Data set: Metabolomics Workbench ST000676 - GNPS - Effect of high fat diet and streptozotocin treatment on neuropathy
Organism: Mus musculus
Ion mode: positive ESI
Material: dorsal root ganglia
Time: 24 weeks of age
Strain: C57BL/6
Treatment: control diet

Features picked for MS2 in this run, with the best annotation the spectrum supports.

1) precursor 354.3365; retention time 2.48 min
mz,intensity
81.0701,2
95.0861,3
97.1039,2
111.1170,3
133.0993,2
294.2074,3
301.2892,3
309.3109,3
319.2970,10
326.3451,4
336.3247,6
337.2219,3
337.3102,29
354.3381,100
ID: Composition C22H44NO2+; not identified further.

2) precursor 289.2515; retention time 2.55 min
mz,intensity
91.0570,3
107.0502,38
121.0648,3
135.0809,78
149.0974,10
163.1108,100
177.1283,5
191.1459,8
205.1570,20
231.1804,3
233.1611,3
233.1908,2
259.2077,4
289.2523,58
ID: Composition C20H33O+; not identified further.

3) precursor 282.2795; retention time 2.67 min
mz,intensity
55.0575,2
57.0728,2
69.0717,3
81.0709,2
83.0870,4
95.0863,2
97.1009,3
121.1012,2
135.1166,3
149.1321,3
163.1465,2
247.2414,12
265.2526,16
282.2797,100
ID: Composition C18H36NO+; not identified further. Class: Fatty Acyls.

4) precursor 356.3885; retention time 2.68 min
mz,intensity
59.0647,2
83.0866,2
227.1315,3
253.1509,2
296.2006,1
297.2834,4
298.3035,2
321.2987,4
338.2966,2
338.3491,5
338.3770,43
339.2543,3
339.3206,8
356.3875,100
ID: Main product ions: 338.3770 C23H48N+, 83.0866 C6H11+. Likely formula C23H49NO ([M+H]+, ion C23H50NO+).
Ranked candidates for C23H49NO [M+H]+: 18-(pentylamino)octadecan-7-ol, CCCCCCC(O)CCCCCCCCCCCNCCCCC: 0.25; 1-(icosylamino)propan-2-ol, CCCCCCCCCCCCCCCCCCCCNCC(C)O: 0.04; other: 0.71

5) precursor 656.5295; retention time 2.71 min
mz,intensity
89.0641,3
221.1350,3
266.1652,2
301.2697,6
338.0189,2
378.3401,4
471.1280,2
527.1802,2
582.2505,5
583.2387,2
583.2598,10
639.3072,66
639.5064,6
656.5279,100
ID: Unassigned.

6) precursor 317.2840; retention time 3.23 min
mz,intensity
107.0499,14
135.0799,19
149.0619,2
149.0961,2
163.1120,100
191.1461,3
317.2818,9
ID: Fragments: 163.1120 C11H15O+, 135.0799 C9H11O+, 107.0499 C7H7O+. Tentative composition C22H37O+.

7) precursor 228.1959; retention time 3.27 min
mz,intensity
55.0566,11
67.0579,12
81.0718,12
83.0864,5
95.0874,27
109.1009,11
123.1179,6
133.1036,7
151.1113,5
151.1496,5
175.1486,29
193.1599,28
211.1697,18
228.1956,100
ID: Main product ions: 211.1697 C13H23O2+, 193.1599 C13H21O+, 175.1486 C13H19+. Composition C13H26NO2+; not identified further. Class: Fatty Acyls.

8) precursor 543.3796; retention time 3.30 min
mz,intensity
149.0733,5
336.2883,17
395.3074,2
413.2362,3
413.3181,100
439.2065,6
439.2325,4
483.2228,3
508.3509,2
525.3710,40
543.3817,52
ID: Peaks explained: 525.3710 C29H53N2O4S+, 336.2883 C21H38NO2+, 149.0733 C5H13N2OS+. Likely formula C29H54N2O5S ([M+H]+, ion C29H55N2O5S+). Class: Fatty Acyls.
Ranked candidates for C29H54N2O5S [M+H]+: CCCCCCCCC=CCCCCCCCC(=O)SCCNC(=O)CCNC(=O)C(O)C(C)(C)CO (in silico): 0.17; other: 0.83

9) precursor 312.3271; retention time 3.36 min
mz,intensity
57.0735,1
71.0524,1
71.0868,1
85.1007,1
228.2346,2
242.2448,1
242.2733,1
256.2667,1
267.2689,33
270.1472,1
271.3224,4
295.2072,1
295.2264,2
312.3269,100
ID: Composition C20H42NO+; not identified further.

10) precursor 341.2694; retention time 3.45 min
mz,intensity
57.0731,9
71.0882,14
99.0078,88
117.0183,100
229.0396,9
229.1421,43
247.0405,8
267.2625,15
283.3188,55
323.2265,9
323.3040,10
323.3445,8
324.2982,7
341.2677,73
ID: Likely formula C20H36O4 ([M+H]+, ion C20H37O4+). Class: Fatty Acyls.
Ranked candidates for C20H36O4 [M+H]+: Bis(2-ethylhexyl), CCCCC(CC)COC(=O)C=CC(=O)OCC(CC)CCCC: 0.30; 2-Butenedioic acid (2Z)-, dioctyl ester, CCCCCCCCOC(=O)C=CC(=O)OCCCCCCCC: 0.15; bis(6-methylheptyl) (Z)-but-2-enedioate, CC(C)CCCCCOC(=O)C=CC(=O)OCCCCCC(C)C: 0.06; bis(2,4,4-trimethylpentyl) (E)-but-2-enedioate, CC(COC(=O)C=CC(=O)OCC(C)CC(C)(C)C)CC(C)(C)C: 0.04; 1-O-pentyl 4-O-undecyl (Z)-but-2-enedioate, CCCCCCCCCCCOC(=O)C=CC(=O)OCCCCC: 0.03; other: 0.42

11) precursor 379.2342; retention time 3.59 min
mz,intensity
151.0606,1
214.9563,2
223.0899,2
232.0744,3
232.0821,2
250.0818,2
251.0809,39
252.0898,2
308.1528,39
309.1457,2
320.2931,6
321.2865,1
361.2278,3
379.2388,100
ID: Fragments: 361.2278 C24H29N2O+, 251.0809 C15H11N2O2+. Likely formula C24H30N2O2 ([M+H]+, ion C24H31N2O2+). Class: Anthracenes.
Ranked candidates for C24H30N2O2 [M+H]+: 1,4-bis(pentylamino)anthracene-9,10-dione, CCCCCNc1ccc(NCCCCC)c2c1C(=O)c1ccccc1C2=O: 0.51; 1,4-bis(3-methylbutylamino)anthracene-9,10-dione, CC(C)CCNc1ccc(NCCC(C)C)c2c1C(=O)c1ccccc1C2=O: 0.10; other: 0.39

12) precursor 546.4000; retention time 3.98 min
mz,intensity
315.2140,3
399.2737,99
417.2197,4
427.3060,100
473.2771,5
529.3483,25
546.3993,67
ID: Main product ions: 427.3060 C24H43O6+, 399.2737 C22H39O6+. Likely formula C29H52O8 ([M+NH4]+, ion C29H56NO8+).
Ranked candidates for C29H52O8 [M+NH4]+: CCCCCCC(=O)OCC(COC(=O)CCCC)(COC(=O)CCCC)COC(=O)CCCCCC: 0.49; CCCCCCC(=O)OCC(COC(=O)CCCC)(COC(=O)CCCCC)COC(=O)CCCCC (in silico): 0.04; other: 0.47

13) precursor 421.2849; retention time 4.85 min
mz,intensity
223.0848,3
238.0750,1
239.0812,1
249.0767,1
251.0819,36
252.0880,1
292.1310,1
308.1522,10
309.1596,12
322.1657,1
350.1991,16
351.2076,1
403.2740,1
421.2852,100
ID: Likely formula C27H36N2O2 ([M+H]+, ion C27H37N2O2+). Class: Anthracenes.
Ranked candidates for C27H36N2O2 [M+H]+: 1-(2-ethylhexylamino)-4-(pentylamino)anthracene-9,10-dione, CCCCCNc1ccc(NCC(CC)CCCC)c2c1C(=O)c1ccccc1C2=O: 0.10; CCCCCCCCNc1ccc(NCCCCC)c2c1C(=O)c1ccccc1C2=O (in silico): 0.09; CCCCC(CC)CNc1ccc(NCCC(C)C)c2c1C(=O)c1ccccc1C2=O: 0.09; other: 0.72

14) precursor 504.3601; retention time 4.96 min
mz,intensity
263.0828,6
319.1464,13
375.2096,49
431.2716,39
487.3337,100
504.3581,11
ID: Composition C30H51NO3P+; not identified further. Another ion of the same compound would help confirm this.

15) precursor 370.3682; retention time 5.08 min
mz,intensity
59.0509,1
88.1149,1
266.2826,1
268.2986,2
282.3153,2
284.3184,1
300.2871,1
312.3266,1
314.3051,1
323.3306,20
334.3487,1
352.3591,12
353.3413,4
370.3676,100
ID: Fragment formulas: 353.3413 C23H45O2+, 352.3591 C23H46NO+, 334.3487 C23H44N+, 323.3306 C22H43O+, 282.3153 C19H40N+, 268.2986 C18H38N+. Likely formula C23H47NO2 ([M+H]+, ion C23H48NO2+).

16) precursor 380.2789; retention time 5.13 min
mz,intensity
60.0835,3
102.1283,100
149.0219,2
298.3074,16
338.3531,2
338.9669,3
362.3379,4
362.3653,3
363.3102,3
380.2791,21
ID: Not annotated.

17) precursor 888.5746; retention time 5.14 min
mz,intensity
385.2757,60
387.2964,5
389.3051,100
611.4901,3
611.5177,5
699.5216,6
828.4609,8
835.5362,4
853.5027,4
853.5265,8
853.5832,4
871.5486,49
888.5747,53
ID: Composition C50H83NO10P+; not identified further. Class: Glycerophospholipids.

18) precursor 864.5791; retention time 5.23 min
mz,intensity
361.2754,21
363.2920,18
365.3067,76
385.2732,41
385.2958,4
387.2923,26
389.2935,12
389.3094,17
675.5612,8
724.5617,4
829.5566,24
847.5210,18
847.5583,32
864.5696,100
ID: Main product ions: 724.5617 C42H79NO6P+, 385.2958 C22H41O5+, 365.3067 C23H41O3+, 361.2754 C23H37O3+. Composition C48H83NO10P+; not identified further. Class: Glycerophospholipids.

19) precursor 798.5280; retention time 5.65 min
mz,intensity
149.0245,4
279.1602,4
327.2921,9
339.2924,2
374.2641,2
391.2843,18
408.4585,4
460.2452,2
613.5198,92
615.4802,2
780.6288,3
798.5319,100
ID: Fragment formulas: 613.5198 C40H69O4+, 408.4585 C28H58N+, 391.2843 C24H39O4+, 279.1602 C16H23O4+. Fragments are those of a phosphatidylserine. Mass fits PS 37:4, C43H76NO10P, as [M+H]+. Sum composition; the individual chains are not resolved.

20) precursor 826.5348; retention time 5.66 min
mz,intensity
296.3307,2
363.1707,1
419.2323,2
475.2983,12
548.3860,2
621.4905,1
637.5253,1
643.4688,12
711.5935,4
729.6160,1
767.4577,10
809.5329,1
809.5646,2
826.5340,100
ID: Peaks explained: 767.4577 C43H69NaO8P+, 475.2983 C28H44O4P+. Likely formula C46H78NO8P ([M+Na]+, ion C46H78NNaO8P+). Class: Glycerophospholipids.

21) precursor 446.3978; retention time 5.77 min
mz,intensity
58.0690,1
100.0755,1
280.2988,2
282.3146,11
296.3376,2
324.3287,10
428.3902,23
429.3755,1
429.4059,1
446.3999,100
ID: Composition C29H52NO2+; not identified further.

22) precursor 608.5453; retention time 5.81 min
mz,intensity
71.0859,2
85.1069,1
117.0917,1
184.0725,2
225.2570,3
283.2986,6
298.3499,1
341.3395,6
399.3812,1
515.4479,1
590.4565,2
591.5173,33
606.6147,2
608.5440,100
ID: Likely formula C34H70O7 ([M+NH4]+, ion C34H74NO7+). Class: Organooxygen compounds.
Ranked candidates for C34H70O7 [M+NH4]+: CCCCCCCCCCCCCCCCOCC(C)OCC(C)OCC(C)OCC(C)OCC(C)OCC(C)O (in silico): 0.21; other: 0.79

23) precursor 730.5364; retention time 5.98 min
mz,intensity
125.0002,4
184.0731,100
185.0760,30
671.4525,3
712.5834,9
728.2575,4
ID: Level 3: PC 32:2 | C40H76NO8P | [M+H]+.

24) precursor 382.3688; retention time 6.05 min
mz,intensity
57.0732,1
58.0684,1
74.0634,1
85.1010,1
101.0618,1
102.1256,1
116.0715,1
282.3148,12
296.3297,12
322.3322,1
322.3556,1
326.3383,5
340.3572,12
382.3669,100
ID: Fragment formulas: 340.3572 C22H46NO+, 296.3297 C20H42N+, 282.3148 C19H40N+, 116.0715 C5H10NO2+. Composition C24H48NO2+; not identified further.

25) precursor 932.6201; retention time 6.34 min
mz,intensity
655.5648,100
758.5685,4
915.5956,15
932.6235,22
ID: Fragment formulas: 915.5956 C49H88O13P+, 655.5648 C43H75O4+. Likely formula C49H87O13P ([M+NH4]+, ion C49H91NO13P+). Class: Glycerophospholipids.

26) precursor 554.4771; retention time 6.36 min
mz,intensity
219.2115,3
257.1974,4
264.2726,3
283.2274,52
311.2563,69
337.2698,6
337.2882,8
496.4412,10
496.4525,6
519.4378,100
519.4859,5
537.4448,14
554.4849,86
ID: Assigned ions: 519.4378 C33H59O4+, 311.2563 C19H35O3+. Lipid: DG 14:1_16:1 (C33H60O5, [M+NH4]+).

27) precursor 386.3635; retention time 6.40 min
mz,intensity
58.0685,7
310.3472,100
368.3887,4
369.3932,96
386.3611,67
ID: Composition C23H48NO3+; not identified further.

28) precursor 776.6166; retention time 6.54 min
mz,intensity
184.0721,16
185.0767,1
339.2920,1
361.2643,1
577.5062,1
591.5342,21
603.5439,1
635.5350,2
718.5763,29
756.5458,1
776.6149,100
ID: Assigned ions: 718.5763 C40H81NO7P+, 591.5342 C38H71O4+. [M+H]+ of PC 35:0, C43H86NO8P (rule-based lipid annotation).

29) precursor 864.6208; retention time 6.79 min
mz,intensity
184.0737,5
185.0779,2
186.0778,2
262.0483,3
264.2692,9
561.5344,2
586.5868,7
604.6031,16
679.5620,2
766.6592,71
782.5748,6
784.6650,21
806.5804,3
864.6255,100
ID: Likely formula C46H89NO11S ([M+H]+, ion C46H90NO11S+). Class: Sphingolipids.

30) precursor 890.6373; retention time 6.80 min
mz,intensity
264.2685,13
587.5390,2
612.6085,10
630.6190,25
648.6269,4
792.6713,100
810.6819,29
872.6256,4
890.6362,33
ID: Composition C48H92NO11S+; not identified further. Class: Sphingolipids.
